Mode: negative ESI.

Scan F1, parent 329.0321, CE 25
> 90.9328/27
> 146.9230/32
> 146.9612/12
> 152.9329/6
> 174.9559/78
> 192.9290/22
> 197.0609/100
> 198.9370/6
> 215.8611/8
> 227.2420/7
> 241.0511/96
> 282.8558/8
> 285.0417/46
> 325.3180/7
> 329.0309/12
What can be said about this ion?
Likely formula C16H10O8 ([M-H]-, ion C16H9O8-). Likely class: Carboxylic acids and derivatives. Elutes at 12 s.
Possible structures for C16H10O8 [M-H]- (probability): 4-(3,4-dicarboxyphenyl)phthalic acid, O=C(O)c1ccc(-c2ccc(C(=O)O)c(C(=O)O)c2)cc1C(=O)O 0.35; 5-(3,5-dicarboxyphenyl)benzene-1,3-dicarboxylic acid, O=C(O)c1cc(C(=O)O)cc(-c2cc(C(=O)O)cc(C(=O)O)c2)c1 0.17; 4-(2,4-dicarboxyphenyl)benzene-1,3-dicarboxylic acid, O=C(O)c1ccc(-c2ccc(C(=O)O)cc2C(=O)O)c(C(=O)O)c1 0.04; 3-(3,4-dicarboxyphenyl)phthalic acid, O=C(O)c1ccc(-c2cccc(C(=O)O)c2C(=O)O)cc1C(=O)O 0.03; 2-(2,5-dicarboxyphenyl)terephthalic acid, O=C(O)c1ccc(C(=O)O)c(-c2cc(C(=O)O)ccc2C(=O)O)c1 0.03; something else 0.38

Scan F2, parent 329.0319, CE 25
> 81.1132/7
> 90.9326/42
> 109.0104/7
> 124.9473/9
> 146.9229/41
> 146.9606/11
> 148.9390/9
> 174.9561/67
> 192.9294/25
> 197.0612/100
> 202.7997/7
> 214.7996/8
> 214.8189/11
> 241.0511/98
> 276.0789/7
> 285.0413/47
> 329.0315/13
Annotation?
Likely formula C16H10O8 ([M-H]-, ion C16H9O8-). Elutes at 35 s.
Possible structures for C16H10O8 [M-H]- (probability): 4-(3,4-dicarboxyphenyl)phthalic acid, O=C(O)c1ccc(-c2ccc(C(=O)O)c(C(=O)O)c2)cc1C(=O)O 0.35; 5-(3,5-dicarboxyphenyl)benzene-1,3-dicarboxylic acid, O=C(O)c1cc(C(=O)O)cc(-c2cc(C(=O)O)cc(C(=O)O)c2)c1 0.17; 4-(2,4-dicarboxyphenyl)benzene-1,3-dicarboxylic acid, O=C(O)c1ccc(-c2ccc(C(=O)O)cc2C(=O)O)c(C(=O)O)c1 0.04; 3-(3,4-dicarboxyphenyl)phthalic acid, O=C(O)c1ccc(-c2cccc(C(=O)O)c2C(=O)O)cc1C(=O)O 0.03; 2-(2,5-dicarboxyphenyl)terephthalic acid, O=C(O)c1ccc(C(=O)O)c(-c2cc(C(=O)O)ccc2C(=O)O)c1 0.03; something else 0.38

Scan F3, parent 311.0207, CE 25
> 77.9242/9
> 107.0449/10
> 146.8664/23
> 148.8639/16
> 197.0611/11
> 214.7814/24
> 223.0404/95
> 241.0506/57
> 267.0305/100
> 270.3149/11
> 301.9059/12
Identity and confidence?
Likely formula C16H8O7 ([M-H]-, ion C16H7O7-). Elutes at 47 s.
Possible structures for C16H8O7 [M-H]- (probability): 5-hydroxyanthraquinone-1,3-dicarboxylic acid, O=C(O)c1cc(C(=O)O)c2c(c1)C(=O)c1c(O)cccc1C2=O 0.30; 4-(1,3-dioxo-2-benzofuran-5-yl)phthalic acid, O=C(O)c1ccc(-c2ccc3c(c2)C(=O)OC3=O)cc1C(=O)O 0.03; something else 0.67

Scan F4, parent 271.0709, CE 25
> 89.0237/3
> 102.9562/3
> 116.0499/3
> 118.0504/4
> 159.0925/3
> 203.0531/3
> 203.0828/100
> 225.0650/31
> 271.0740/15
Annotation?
Ion formula C12H12N2NaO4-; adduct and structure open. This ion alone may not settle the call. Elutes at 52 s.

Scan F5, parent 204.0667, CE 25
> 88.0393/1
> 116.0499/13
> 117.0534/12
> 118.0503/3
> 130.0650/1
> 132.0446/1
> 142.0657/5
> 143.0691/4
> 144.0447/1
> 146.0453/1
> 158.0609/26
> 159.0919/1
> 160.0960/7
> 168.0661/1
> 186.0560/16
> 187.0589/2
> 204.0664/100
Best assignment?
Ion formula C11H10NO3-; adduct and structure open. Elutes at 53 s.

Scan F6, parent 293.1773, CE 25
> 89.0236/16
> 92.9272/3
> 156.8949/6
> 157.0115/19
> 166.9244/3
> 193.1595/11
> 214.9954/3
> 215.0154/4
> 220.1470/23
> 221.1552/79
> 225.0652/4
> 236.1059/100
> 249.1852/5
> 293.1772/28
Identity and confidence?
Likely formula C17H26O4 ([M-H]-, ion C17H25O4-). Elutes at 64 s.
Possible structures for C17H26O4 [M-H]- (probability): CC(C)(C)C1=CC(O)(CCC(=O)O)C=C(C(C)(C)C)C1=O 0.18; CCOC(=O)C1=CC(O)(C(C)(C)C)C(=O)C(C(C)(C)C)=C1 0.04; (3,5-ditert-butyl-4-hydroxyphenyl) 3-hydroxypropanoate, CC(C)(C)c1cc(OC(=O)CCO)cc(C(C)(C)C)c1O 0.04; something else 0.74

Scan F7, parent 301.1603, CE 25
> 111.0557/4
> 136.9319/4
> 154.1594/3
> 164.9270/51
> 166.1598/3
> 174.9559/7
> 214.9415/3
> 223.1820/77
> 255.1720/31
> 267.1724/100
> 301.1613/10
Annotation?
Likely formula C14H26N2O3S ([M-H]-, ion C14H25N2O3S-). Likely class: Carboxylic acids and derivatives. Elutes at 67 s.
Possible structures for C14H26N2O3S [M-H]- (probability): 2-[(2-octyl-1,3-thiazolidine-4-carbonyl)amino]acetic acid, CCCCCCCCC1NC(C(=O)NCC(=O)O)CS1 0.10; something else 0.90

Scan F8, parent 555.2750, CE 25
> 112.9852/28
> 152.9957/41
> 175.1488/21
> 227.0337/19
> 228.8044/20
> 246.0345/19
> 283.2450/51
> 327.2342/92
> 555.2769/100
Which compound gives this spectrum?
lysophosphatidylglycerol; LPG 22:6; C28H45O9P; [M-H]-. Elutes at 74 s.

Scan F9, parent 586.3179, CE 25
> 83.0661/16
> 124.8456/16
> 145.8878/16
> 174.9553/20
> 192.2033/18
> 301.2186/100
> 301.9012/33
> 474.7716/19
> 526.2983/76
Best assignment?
LPC 20:5, C28H48NO7P, [M+HCOO]-; lysophosphatidylcholine by its class-specific fragments. The chain is known only by its carbons and double bonds. Elutes at 77 s.

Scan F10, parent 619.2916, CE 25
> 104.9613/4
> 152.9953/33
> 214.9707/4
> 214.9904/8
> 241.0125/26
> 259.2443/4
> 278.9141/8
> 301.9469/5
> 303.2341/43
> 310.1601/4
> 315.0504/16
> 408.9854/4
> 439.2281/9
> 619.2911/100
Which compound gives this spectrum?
lysophosphatidylinositol; LPI 20:4; C29H49O12P; [M-H]-. Elutes at 78 s.

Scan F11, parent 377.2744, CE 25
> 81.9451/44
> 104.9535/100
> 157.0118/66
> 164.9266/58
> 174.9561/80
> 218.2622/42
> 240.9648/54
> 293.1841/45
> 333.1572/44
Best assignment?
No confident match or formula. Elutes at 79 s.

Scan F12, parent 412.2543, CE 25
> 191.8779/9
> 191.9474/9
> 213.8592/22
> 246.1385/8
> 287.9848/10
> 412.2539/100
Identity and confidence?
Not annotated. Elutes at 85 s.

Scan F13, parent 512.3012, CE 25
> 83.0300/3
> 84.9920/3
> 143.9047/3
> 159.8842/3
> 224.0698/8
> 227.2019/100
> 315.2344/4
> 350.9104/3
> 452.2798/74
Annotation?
LPC 14:0, C22H46NO7P, [M+HCOO]-; lysophosphatidylcholine by its class-specific fragments. The spectrum gives chain length, not branching or attachment site. Elutes at 86 s.

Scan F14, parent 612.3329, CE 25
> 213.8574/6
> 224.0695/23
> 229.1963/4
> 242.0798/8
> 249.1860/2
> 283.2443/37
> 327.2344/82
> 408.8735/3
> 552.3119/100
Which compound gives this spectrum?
Lipid: LPC 22:6 (C30H50NO7P, [M+HCOO]-). Elutes at 88 s.

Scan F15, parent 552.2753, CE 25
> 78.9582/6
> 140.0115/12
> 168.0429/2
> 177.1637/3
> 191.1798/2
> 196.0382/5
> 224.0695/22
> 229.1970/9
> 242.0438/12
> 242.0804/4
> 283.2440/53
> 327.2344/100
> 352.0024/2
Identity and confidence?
Precursor ion composition C28H43NO8P-; no structure assigned. Elutes at 89 s.

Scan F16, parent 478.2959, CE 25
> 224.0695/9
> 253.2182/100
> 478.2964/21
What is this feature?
Ion formula C23H45NO7P-; adduct and structure open. Elutes at 91 s.

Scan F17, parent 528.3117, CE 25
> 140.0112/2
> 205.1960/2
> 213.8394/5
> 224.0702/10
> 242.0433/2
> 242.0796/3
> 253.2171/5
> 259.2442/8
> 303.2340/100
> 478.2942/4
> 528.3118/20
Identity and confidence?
Likely formula C27H48NO7P ([M-H]-, ion C27H47NO7P-). Likely class: Glycerophospholipids. Elutes at 91 s.

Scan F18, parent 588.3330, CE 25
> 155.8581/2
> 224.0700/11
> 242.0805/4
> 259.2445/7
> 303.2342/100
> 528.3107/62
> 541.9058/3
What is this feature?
[M+HCOO]- of LPC 20:4, C28H50NO7P (rule-based lipid annotation). The chain is known only by its carbons and double bonds. Elutes at 93 s.

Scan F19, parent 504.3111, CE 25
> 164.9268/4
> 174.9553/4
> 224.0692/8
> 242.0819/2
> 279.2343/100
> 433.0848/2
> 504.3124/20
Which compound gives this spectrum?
Likely formula C25H48NO7P ([M-H]-, ion C25H47NO7P-). Elutes at 93 s.
Possible structures for C25H48NO7P [M-H]- (probability): CCCCCC=CCC=CCCCCCCCC(=O)OCC(O)COP(=O)(O)OCCN(C)C (in silico) 0.13; CCCCCC=CCC=CCCCCCCCC(=O)OC(CO)COP(=O)(O)OCCN(C)C 0.13; something else 0.74

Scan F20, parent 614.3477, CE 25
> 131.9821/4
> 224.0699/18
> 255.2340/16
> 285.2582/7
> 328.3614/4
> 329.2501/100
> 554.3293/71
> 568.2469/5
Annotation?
LPC 22:5, C30H52NO7P, [M+HCOO]-; lysophosphatidylcholine by its class-specific fragments. Elutes at 93 s.

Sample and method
Sample origin: Homo sapiens
Acquired on: ABI Sciex 6600 TripleTOF
Preparation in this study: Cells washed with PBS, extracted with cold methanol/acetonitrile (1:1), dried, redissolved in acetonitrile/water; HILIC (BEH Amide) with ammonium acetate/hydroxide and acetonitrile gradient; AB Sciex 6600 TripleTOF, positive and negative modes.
Genotype: circLARP2 knockout
Material: Cultured cells
Strain: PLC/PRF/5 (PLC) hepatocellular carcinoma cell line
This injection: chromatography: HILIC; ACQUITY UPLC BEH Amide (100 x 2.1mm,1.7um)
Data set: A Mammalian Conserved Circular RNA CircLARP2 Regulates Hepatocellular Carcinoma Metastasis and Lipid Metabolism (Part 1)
